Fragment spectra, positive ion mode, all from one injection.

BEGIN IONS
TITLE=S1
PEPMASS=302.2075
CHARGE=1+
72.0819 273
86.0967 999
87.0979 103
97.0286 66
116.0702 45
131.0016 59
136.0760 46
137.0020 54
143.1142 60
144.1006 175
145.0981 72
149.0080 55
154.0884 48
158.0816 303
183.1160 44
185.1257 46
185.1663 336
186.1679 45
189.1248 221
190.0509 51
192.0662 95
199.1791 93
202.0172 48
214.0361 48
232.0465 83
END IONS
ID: Ion C14H28N3O4+, likely [M+H]+ of C14H27N3O4; structure open. Retention 1.1 min.
Structure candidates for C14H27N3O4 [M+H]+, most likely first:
- Leu-Ala-Val, CC(C)CC(N)C(=O)NC(C)C(=O)NC(C(=O)O)C(C)C 0.22
- Leu-Val-Ala, CC(C)CC(N)C(=O)NC(C(=O)NC(C)C(=O)O)C(C)C 0.08
- CC(C)CC(N)C(=O)NCC(=O)NC(CC(C)C)C(=O)O 0.04
- Ile-Val-Ala, CCC(C)C(N)C(=O)NC(C(=O)NC(C)C(=O)O)C(C)C 0.03
- something else 0.63
Peaks:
- m/z 189.1248 C11H15N3+•
- m/z 158.0816 C7H12NO3+
- m/z 136.0760 C8H10NO+
- m/z 116.0702 C5H10NO2+
- m/z 97.0286 C5H5O2+
- m/z 86.0967 C5H12N+

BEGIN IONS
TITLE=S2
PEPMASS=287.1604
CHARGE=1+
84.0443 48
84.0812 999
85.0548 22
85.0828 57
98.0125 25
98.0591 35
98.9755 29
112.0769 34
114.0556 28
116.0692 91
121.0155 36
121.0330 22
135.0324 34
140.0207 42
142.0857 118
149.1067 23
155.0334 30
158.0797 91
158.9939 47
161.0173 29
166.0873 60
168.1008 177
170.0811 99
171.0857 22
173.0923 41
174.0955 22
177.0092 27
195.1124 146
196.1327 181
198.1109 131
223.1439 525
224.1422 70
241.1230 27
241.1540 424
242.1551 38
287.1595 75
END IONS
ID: Tentative composition C13H23N2O5+. Class: Carboxylic acids and derivatives. Retention 1.2 min.
Peaks:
- m/z 287.1595 precursor
- m/z 241.1540 C12H21N2O3+ (loss of CH2O2)
- m/z 223.1439 C12H19N2O2+ (loss of CH2O2 + H2O)
- m/z 196.1327 C11H18NO2+ (loss of C2H5NO3)
- m/z 195.1124 C10H15N2O2+ (loss of C3H8O3)
- m/z 173.0923 C7H13N2O3+
- m/z 170.0811 C8H12NO3+
- m/z 168.1008 C9H14NO2+
- m/z 142.0857 C7H12NO2+
- m/z 84.0812 C5H10N+
- m/z 84.0443 C4H6NO+

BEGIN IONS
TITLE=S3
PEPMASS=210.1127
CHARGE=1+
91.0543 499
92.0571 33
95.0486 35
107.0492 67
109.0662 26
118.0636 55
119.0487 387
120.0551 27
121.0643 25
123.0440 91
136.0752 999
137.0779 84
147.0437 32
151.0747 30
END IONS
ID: C11H15NO3, seen as [M+H]+; assigned to Tyrosine ethyl ester, CCOC(=O)C(N)Cc1ccc(O)cc1. Class: Carboxylic acids and derivatives. Retention 1.5 min.
Structure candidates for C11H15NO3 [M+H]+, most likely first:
- Tyrosine ethyl ester, CCOC(=O)C(N)Cc1ccc(O)cc1 0.93
- something else 0.07
Peaks:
- m/z 136.0752 C8H10NO+ tyrosine immonium
- m/z 123.0440 C7H7O2+ (loss of C4H9NO)
- m/z 119.0487 C8H7O+ (loss of C3H9NO2)
- m/z 107.0492 C7H7O+ hydroxybenzyl
- m/z 91.0543 C7H7+ benzyl/tropylium

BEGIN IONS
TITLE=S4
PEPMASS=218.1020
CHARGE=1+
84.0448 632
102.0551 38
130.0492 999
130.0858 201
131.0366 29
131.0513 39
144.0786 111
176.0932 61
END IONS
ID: Ion C9H16NO5+, likely [M+H]+ of C9H15NO5; structure open. Class: Carboxylic acids and derivatives. Retention 1.5 min.
Structure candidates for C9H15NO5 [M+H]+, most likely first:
- 2-acetamido-5-ethoxy-5-oxopentanoic acid, CCOC(=O)CCC(NC(C)=O)C(=O)O 0.16
- something else 0.84
Peaks:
- m/z 130.0858 C6H12NO2+ (loss of C3H4O3)
- m/z 130.0492 C5H8NO3+ (loss of C4H8O2)
- m/z 84.0448 C4H6NO+

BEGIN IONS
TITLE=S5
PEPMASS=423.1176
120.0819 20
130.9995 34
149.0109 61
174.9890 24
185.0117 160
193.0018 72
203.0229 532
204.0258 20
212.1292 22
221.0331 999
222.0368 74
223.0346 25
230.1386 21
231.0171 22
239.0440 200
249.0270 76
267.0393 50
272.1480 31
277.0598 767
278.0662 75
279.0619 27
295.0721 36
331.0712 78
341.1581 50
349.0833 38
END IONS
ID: Not annotated. Retention 1.6 min.

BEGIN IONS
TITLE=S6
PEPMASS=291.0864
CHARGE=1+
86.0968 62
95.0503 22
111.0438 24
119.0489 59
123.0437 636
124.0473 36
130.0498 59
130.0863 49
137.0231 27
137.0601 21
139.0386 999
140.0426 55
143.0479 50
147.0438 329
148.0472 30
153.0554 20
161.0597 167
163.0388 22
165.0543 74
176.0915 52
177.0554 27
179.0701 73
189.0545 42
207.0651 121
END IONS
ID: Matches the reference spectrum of epicatechin. Formula C15H14O6, ion [M+H]+, structure c1c(O)cc2c(c1O)CC(O)C(c1ccc(O)c(O)c1)O2. Could also be 3`,4,4`,5,7-Pentahydroxyflavan (Oc1cc(O)c2c(c1)OC(c1ccc(O)c(O)c1)CC2O). Belongs to Phenylpropanoids and polyketides > Flavonoids. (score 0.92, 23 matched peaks). Retention 1.7 min.
Peaks:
- m/z 207.0651 C11H11O4+ (loss of C4H4O2)
- m/z 189.0545 C11H9O3+
- m/z 179.0701 C10H11O3+
- m/z 165.0543 C9H9O3+
- m/z 163.0388 C9H7O3+
- m/z 161.0597 C10H9O2+
- m/z 153.0554 C8H9O3+
- m/z 147.0438 C9H7O2+
- m/z 139.0386 C7H7O3+
- m/z 137.0231 C7H5O3+
- m/z 123.0437 C7H7O2+
- m/z 119.0489 C8H7O+
- m/z 111.0438 C6H7O2+

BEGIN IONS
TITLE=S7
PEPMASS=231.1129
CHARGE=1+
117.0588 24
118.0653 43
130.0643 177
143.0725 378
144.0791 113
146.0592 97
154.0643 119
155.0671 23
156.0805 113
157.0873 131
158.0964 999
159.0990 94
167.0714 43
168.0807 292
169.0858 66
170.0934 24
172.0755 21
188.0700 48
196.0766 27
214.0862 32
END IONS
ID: [M+H]+ of Tetrahydroharman-3-carboxylic acid (C13H14N2O2); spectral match. CC1NC(C(=O)O)Cc2c1[nH]c1ccccc21. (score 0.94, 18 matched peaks). Retention 1.9 min.
Peaks:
- m/z 214.0862 C13H12NO2+ (loss of NH3)
- m/z 188.0700 C11H10NO2+ (loss of C2H5N)
- m/z 168.0807 C12H10N+ (loss of CH5NO2)
- m/z 158.0964 C11H12N+ (loss of C2H3NO2)
- m/z 156.0805 C11H10N+ (loss of C2H5NO2)
- m/z 154.0643 C11H8N+ (loss of C2H7NO2)
- m/z 146.0592 C9H8NO+ (loss of C4H7NO)
- m/z 143.0725 C10H9N+•
- m/z 130.0643 C9H8N+ indolylmethyl (quinolinium)
- m/z 118.0653 C8H8N+

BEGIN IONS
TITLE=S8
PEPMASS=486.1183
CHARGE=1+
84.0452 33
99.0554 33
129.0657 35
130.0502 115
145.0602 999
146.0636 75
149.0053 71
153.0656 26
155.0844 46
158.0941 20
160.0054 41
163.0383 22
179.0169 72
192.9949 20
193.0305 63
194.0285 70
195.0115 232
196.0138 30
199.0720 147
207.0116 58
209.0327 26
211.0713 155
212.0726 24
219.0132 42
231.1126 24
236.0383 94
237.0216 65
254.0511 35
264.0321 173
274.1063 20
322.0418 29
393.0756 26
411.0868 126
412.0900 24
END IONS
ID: Ion C19H24N3O10S+, likely [M+H]+ of C19H23N3O10S; structure open. Class: Carboxylic acids and derivatives. Retention 1.9 min.
Structure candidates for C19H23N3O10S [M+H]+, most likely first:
- NC(CCC(=O)NC(CSC(=Cc1ccc(O)c(O)c1)C(=O)O)C(=O)NCC(=O)O)C(=O)O 0.30
- NC(CCC(=O)NC(CSc1c(C=CC(=O)O)ccc(O)c1O)C(=O)NCC(=O)O)C(=O)O 0.18
- something else 0.52
Peaks:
- m/z 264.0321 C12H10NO4S+
- m/z 237.0216 C11H9O4S+
- m/z 236.0383 C11H10NO3S+
- m/z 219.0132 C7H7O8+
- m/z 211.0713 C9H11N2O4+
- m/z 207.0116 C10H7O3S+
- m/z 199.0720 C8H11N2O4+
- m/z 195.0115 C9H7O3S+
- m/z 194.0285 C5H8NO7+
- m/z 160.0054 C5H6NO3S+
- m/z 155.0844 C12H11+
- m/z 149.0053 C8H5OS+
- m/z 145.0602 C5H9N2O3+
- m/z 130.0502 C5H8NO3+

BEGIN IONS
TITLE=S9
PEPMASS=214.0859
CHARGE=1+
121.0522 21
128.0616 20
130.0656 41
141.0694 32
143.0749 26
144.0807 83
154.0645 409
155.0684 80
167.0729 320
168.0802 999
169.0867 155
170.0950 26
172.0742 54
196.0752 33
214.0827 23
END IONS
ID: The ion is C13H12NO2+. Retention 2.0 min.
Peaks:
- m/z 168.0802 C12H10N+ (loss of CH2O2)
- m/z 167.0729 C12H9N+•
- m/z 154.0645 C11H8N+ (loss of C2H4O2)
- m/z 144.0807 C10H10N+ (loss of C3H2O2)
- m/z 130.0656 C9H8N+ (loss of C4H4O2)

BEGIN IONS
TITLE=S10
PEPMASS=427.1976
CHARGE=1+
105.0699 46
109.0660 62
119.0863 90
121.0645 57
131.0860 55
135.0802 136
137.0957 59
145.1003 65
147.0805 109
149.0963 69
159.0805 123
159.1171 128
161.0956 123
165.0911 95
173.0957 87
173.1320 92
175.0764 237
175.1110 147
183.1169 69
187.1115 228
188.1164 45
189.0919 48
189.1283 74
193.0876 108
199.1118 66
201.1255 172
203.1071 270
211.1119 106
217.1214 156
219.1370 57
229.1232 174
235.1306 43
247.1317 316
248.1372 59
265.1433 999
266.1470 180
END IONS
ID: Ion C21H31O9+, likely [M+H]+ of C21H30O9; structure open. Retention 2.0 min.
Peaks:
- m/z 265.1433 C15H21O4+
- m/z 247.1317 C15H19O3+
- m/z 219.1370 C14H19O2+
- m/z 217.1214 C14H17O2+
- m/z 211.1119 C15H15O+
- m/z 203.1071 C13H15O2+
- m/z 199.1118 C14H15O+
- m/z 187.1115 C13H15O+
- m/z 183.1169 C14H15+
- m/z 175.1110 C12H15O+
- m/z 173.1320 C13H17+
- m/z 173.0957 C12H13O+
- m/z 165.0911 C10H13O2+
- m/z 161.0956 C11H13O+
- m/z 159.1171 C12H15+
- m/z 159.0805 C11H11O+
- m/z 149.0963 C10H13O+
- m/z 147.0805 C10H11O+
- m/z 145.1003 C11H13+
- m/z 137.0957 C9H13O+
- m/z 135.0802 C9H11O+
- m/z 131.0860 C10H11+
- m/z 121.0645 C8H9O+
- m/z 119.0863 C9H11+
- m/z 105.0699 C8H9+

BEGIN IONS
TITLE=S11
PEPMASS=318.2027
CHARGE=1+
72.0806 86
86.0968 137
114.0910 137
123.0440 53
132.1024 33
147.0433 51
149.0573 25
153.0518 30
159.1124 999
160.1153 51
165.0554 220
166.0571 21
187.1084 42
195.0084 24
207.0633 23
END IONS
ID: Ion C14H28N3O5+, likely [M+H]+ of C14H27N3O5; structure open. Class: Carboxylic acids and derivatives. Retention 2.3 min.
Structure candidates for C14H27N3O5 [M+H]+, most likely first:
- Ser-Val-Leu, CC(C)CC(NC(=O)C(NC(=O)C(N)CO)C(C)C)C(=O)O 0.14
- Ser-Val-Ile, CCC(C)C(NC(=O)C(NC(=O)C(N)CO)C(C)C)C(=O)O 0.12
- something else 0.74
Peaks:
- m/z 187.1084 C8H15N2O3+
- m/z 159.1124 C7H15N2O2+
- m/z 147.0433 C9H7O2+
- m/z 123.0440 C7H7O2+
- m/z 114.0910 C6H12NO+
- m/z 86.0968 C5H12N+
- m/z 72.0806 C4H10N+

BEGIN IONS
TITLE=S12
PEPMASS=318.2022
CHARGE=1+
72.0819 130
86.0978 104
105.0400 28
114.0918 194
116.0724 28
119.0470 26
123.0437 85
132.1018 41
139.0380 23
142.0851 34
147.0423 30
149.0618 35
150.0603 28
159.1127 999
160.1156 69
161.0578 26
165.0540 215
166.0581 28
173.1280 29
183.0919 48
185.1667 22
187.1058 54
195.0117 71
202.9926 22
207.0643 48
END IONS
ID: Ion C14H28N3O5+, likely [M+H]+ of C14H27N3O5; structure open. Class: Carboxylic acids and derivatives. Retention 2.4 min.
Structure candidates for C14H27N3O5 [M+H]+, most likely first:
- Ser-Val-Leu, CC(C)CC(NC(=O)C(NC(=O)C(N)CO)C(C)C)C(=O)O 0.08
- Ser-Val-Ile, CCC(C)C(NC(=O)C(NC(=O)C(N)CO)C(C)C)C(=O)O 0.05
- something else 0.87
Peaks:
- m/z 165.0540 C9H9O3+
- m/z 159.1127 C7H15N2O2+
- m/z 132.1018 C6H14NO2+
- m/z 123.0437 C7H7O2+
- m/z 114.0918 C6H12NO+

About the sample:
Source given for the study: food fermentation metagenome
Mass spectrometer: maXis
Preparation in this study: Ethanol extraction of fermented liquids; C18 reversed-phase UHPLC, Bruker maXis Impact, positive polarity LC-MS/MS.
Study design: Untargeted LC-MS/MS metabolomics of commercial and homemade fermented beverages and related liquid foods (beer, wine, kombucha, spirits, kefir and others) from the Global FoodOmics project. Samples differ by product type and there is no experimental intervention.
Sample metadata: setting: beverage; method: C18 RP-UHPLC, positive mode, maXis Impact; extract: ethanol; material: Wine_table_red; food ontology: cabernet sauvignon, red
Project: GFOP - Food - Plate3 fermentedLQ
